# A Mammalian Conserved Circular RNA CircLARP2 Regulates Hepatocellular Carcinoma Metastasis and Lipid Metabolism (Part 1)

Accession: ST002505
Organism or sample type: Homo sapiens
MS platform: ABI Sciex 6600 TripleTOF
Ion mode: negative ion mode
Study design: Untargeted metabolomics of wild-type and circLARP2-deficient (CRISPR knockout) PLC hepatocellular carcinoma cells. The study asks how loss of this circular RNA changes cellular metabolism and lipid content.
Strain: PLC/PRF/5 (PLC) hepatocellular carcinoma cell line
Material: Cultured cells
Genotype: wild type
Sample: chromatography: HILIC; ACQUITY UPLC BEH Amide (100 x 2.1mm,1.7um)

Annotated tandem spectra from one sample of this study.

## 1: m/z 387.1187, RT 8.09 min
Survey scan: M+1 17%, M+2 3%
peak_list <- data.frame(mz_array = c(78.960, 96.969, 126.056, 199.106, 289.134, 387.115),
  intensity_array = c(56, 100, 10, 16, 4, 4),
  annotation = c("O3P-", "H2O4P-", "C6H8NO2-", NA, NA, "C12H24N2O10P- (precursor)"))
C12H24N2O10P-; most likely C12H25N2O10P as [M-H]-. No structure assigned. Estimated probability 0.97.

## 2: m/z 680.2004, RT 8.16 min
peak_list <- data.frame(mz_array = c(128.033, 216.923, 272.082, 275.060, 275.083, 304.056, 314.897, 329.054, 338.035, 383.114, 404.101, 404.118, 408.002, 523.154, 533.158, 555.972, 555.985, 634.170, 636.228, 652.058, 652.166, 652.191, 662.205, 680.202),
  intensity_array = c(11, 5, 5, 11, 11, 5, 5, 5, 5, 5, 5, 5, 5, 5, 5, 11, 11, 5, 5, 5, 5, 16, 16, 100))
Not annotated.

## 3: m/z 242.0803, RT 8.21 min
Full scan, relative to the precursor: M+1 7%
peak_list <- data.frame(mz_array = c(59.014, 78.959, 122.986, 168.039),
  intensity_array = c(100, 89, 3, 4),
  annotation = c("C2H3O2-", "O3P-", NA, NA))
The ion is C7H17NO6P-. Estimated probability 0.95.
Chance of each structure for C7H18NO6P [M-H]-: CN(C)CCOP(=O)(O)OCC(O)CO (0.10); not listed (0.90)

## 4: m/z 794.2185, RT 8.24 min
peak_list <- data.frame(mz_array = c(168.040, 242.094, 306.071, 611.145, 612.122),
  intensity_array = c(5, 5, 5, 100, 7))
No annotation.

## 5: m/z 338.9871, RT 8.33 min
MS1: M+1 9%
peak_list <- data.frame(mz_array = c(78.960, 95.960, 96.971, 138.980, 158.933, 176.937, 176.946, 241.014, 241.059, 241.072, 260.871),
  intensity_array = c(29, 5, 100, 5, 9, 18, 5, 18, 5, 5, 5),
  annotation = c(NA, NA, "H2O4P-", "C2H4O5P-", NA, NA, NA, "C6H10O8P-", NA, NA, NA))
[M-H]- of Fosfructose (C6H14O12P2); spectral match. O=P(O)(O)OCC1OC(O)(COP(=O)(O)O)C(O)C1O The spectrum does not separate it from Fructose 1,6-biphosphate (O=C(C(O)COP(=O)(O)O)C(O)C(O)COP(=O)(O)O). (Organic oxygen compounds / Organooxygen compounds)

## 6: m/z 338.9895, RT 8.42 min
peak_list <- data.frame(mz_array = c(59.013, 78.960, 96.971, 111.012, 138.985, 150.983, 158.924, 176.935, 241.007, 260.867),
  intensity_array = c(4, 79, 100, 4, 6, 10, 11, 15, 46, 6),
  annotation = c(NA, NA, "H2O4P-", NA, NA, NA, NA, NA, NA, NA))
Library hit: Fosfructose; C6H14O12P2; [M-H]-; O1C(COP(=O)(O)O)C(O)C(O)C1(O)COP(=O)(O)O. The isomer Fructose 1,6-biphosphate (O=C(C(O)COP(=O)(O)O)C(O)C(O)COP(=O)(O)O) fits about as well. Class: Organic oxygen compounds / Organooxygen compounds.

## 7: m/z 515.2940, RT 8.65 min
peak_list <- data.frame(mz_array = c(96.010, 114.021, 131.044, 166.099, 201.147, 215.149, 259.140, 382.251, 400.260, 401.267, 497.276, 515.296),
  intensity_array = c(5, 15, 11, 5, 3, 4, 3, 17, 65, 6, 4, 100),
  annotation = c("C4H2NO2-", NA, NA, "C8H12N3O-", "C7H17N6O-", NA, "C10H19N4O4-", NA, "C18H34N5O5-", NA, NA, "C21H39N8O7- (precursor)"))
C21H39N8O7-; most likely C21H40N8O7 as [M-H]-. No structure assigned. Estimated probability 0.94.

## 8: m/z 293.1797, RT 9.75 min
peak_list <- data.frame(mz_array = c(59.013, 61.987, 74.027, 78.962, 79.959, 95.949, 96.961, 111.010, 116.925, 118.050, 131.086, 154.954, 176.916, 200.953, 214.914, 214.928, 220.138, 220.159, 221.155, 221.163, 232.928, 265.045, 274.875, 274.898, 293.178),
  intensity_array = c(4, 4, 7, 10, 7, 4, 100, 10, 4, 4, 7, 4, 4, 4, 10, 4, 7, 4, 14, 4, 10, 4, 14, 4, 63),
  annotation = c(NA, NA, NA, NA, NA, NA, "HO4S-", NA, NA, NA, "C10H11-", NA, NA, NA, NA, NA, NA, NA, "C14H21O2-", NA, NA, NA, NA, NA, "C14H29O4S- (precursor)"))
C14H29O4S-; most likely C14H30O4S as [M-H]-. No structure assigned. Class: Organic sulfuric acids and derivatives. Estimated probability 0.93.
Chance of each structure for C14H30O4S [M-H]-: Myristyl sulfate, CCCCCCCCCCCCCCOS(=O)(=O)O (0.29); sodium-tetradecyl-sulfate, CCCCC(CC)CCC(CC(C)C)OS(=O)(=O)O (0.17); 12-methyltridecyl hydrogen sulfate, CC(C)CCCCCCCCCCCOS(=O)(=O)O (0.07); 7-methyltridecyl hydrogen sulfate, CCCCCCC(C)CCCCCCOS(=O)(=O)O (0.06); 2,6-dimethyldodecyl hydrogen sulfate, CCCCCCC(C)CCCC(C)COS(=O)(=O)O (0.04); not listed (0.37)
